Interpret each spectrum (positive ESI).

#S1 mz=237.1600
72.082|73 [C4H10N+] 92.050|154 [C6H6N+] 100.113|710 [C6H14N+] 120.045|999 [C7H6NO+] 121.050|90 163.089|37 164.072|334 [C9H10NO2+ (C4H11N lost)]
-> Putatively Procaine (C13H20N2O2, [M+H]+): CCN(CC)CCOC(=O)c1ccc(N)cc1 Stereochemistry is not determined. Eluted at 36 s.

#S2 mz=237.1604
92.051|273 [C6H6N+] 100.112|774 [C6H14N+] 101.115|59 120.045|999 [C7H6NO+] 121.049|95 160.075|50 164.070|338
-> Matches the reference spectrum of Procaine. Formula C13H20N2O2, ion [M+H]+, structure CCN(CC)CCOC(=O)c1ccc(N)cc1. Isomers are not excluded. Eluted at 37 s.

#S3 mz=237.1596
72.081|63 [C4H10N+] 92.049|230 [C6H6N+] 100.112|919 [C6H14N+] 101.114|54 120.045|999 [C7H6NO+] 121.048|77 123.984|45 164.071|292 [C9H10NO2+ (C4H11N lost)]
-> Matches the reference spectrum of Procaine. Formula C13H20N2O2, ion [M+H]+, structure CCN(CC)CCOC(=O)c1ccc(N)cc1. No standard was run, so an isomer is possible. Eluted at 38 s.

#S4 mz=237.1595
92.050|163 [C6H6N+] 100.112|805 [C6H14N+] 110.069|50 120.045|999 [C7H6NO+] 121.047|80 163.088|47 164.070|316 [C9H10NO2+ (C4H11N lost)] 165.075|51
-> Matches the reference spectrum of Procaine. Formula C13H20N2O2, ion [M+H]+, structure CCN(CC)CCOC(=O)c1ccc(N)cc1. Class: Benzenoids > Benzene and substituted derivatives. Eluted at 38 s.

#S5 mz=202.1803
62.060|31 80.049|12 81.069|13 84.082|87 [C5H10N+ tetrahydropyridinium (piperidine type)] 85.066|101 [C5H9O+] 86.068|12 102.092|999 [C5H12NO+] 103.095|18 123.055|25 123.081|14 123.117|35 [C9H15+ (C2H9NO2 lost)] 146.118|20 [C7H16NO2+ (C4H8 lost)] 202.180|876 [C11H24NO2+ (precursor)]
-> C11H23NO2, seen as [M+H]+. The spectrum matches 4-Hydroxy-1-(2-hydroxyethyl)-2,2,6,6-tetramethylpiperidine, CC1(C)CC(O)CC(C)(C)N1CCO (MSI level 2). Eluted at 39 s.

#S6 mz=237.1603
83.062|50 92.050|207 [C6H6N+] 100.112|753 [C6H14N+] 110.071|126 120.045|999 [C7H6NO+] 121.050|70 164.072|360 [C9H10NO2+ (C4H11N lost)]
-> Neutral formula C13H20N2O2 ([M+H]+); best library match Procaine, SMILES CCN(CC)CCOC(=O)c1ccc(N)cc1. (Benzenoids / Benzene and substituted derivatives). Eluted at 39 s.

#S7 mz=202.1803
57.070|28 62.061|67 84.081|64 [C5H10N+ tetrahydropyridinium (piperidine type)] 85.065|133 [C5H9O+] 102.092|999 [C5H12NO+] 103.094|34 123.117|43 [C9H15+ (C2H9NO2 lost)] 146.118|22 [C7H16NO2+ (C4H8 lost)] 202.181|810 [C11H24NO2+ (precursor)]
-> Neutral formula C11H23NO2 ([M+H]+); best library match 4-Hydroxy-1-(2-hydroxyethyl)-2,2,6,6-tetramethylpiperidine, SMILES CC1(C)CC(O)CC(C)(C)N1CCO. Eluted at 40 s.

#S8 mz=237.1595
81.044|39 92.049|182 100.112|776 [C6H14N+] 120.044|999 [C7H6NO+] 121.050|42 122.074|65 123.077|91 160.074|49 163.090|40 164.070|367 209.138|76
-> C13H20N2O2, seen as [M+H]+. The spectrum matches Procaine, CCN(CC)CCOC(=O)c1ccc(N)cc1 (MSI level 2). Eluted at 43 s.

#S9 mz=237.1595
65.039|47 79.022|51 81.044|178 92.049|146 100.112|833 [C6H14N+] 101.115|74 120.045|999 [C7H6NO+] 121.047|86 122.072|115 123.079|80 124.089|72 158.061|55 164.071|462 [C9H10NO2+ (C4H11N lost)] 209.140|184
-> C13H20N2O2, [M+H]+: Procaine or an isomer (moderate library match). CCN(CC)CCOC(=O)c1ccc(N)cc1. Class: Benzenoids / Benzene and substituted derivatives. Eluted at 43 s.

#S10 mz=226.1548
70.066|105 [C4H8N+] 84.081|77 [C5H10N+] 125.073|113 129.105|67 143.119|67 [C7H15N2O+ (C4H5NO lost)] 154.072|78 209.129|999 [C11H17N2O2+ (NH3 lost)] 210.132|54 226.155|196 [C11H20N3O2+ (precursor)]
-> Ion C11H20N3O2+, likely [M+H]+ of C11H19N3O2; structure open. Likely class: Carboxylic acids and derivatives. Eluted at 43 s.
Ranked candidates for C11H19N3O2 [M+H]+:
- NCCCCC1NC(=O)C2CCCN2C1=O: 30%
- something else: 70%

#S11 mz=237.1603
72.080|53 [C4H10N+] 81.044|360 92.049|115 100.112|930 [C6H14N+] 120.044|999 [C7H6NO+] 121.048|97 122.072|214 123.078|140 164.071|336 [C9H10NO2+ (C4H11N lost)] 209.140|287
-> Level 3: C13H20N2O2 | [M+H]+ | Procaine or isomer | CCN(CC)CCOC(=O)c1ccc(N)cc1. Eluted at 44 s.

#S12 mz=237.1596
81.049|76 92.051|110 [C6H6N+] 100.112|907 [C6H14N+] 101.115|89 110.060|48 120.045|999 [C7H6NO+] 158.063|86 161.074|58 164.071|320 [C9H10NO2+ (C4H11N lost)] 237.159|41 [C13H21N2O2+ (precursor)]
-> [M+H]+ of Procaine (C13H20N2O2); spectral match. CCN(CC)CCOC(=O)c1ccc(N)cc1. Compound class: Benzene and substituted derivatives. Eluted at 48 s.

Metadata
Organism: Streptomyces sp. BRA-346
MS platform: ESI-qQTOF Impact II
Study design: Streptomyces sp. BRA-346 was cultured in A1 medium with or without chemical elicitors to induce epoxyketone peptide production. Crude ethyl acetate extracts and 50% methanol C8 fractions were compared by UPLC-MS/MS and molecular networking.
This injection: dose: 100 ug/ml; treatment: ampicillin; medium: A1 medium
Project: Streptomyces sp. BRA-346 ChemicalElicitation
MassIVE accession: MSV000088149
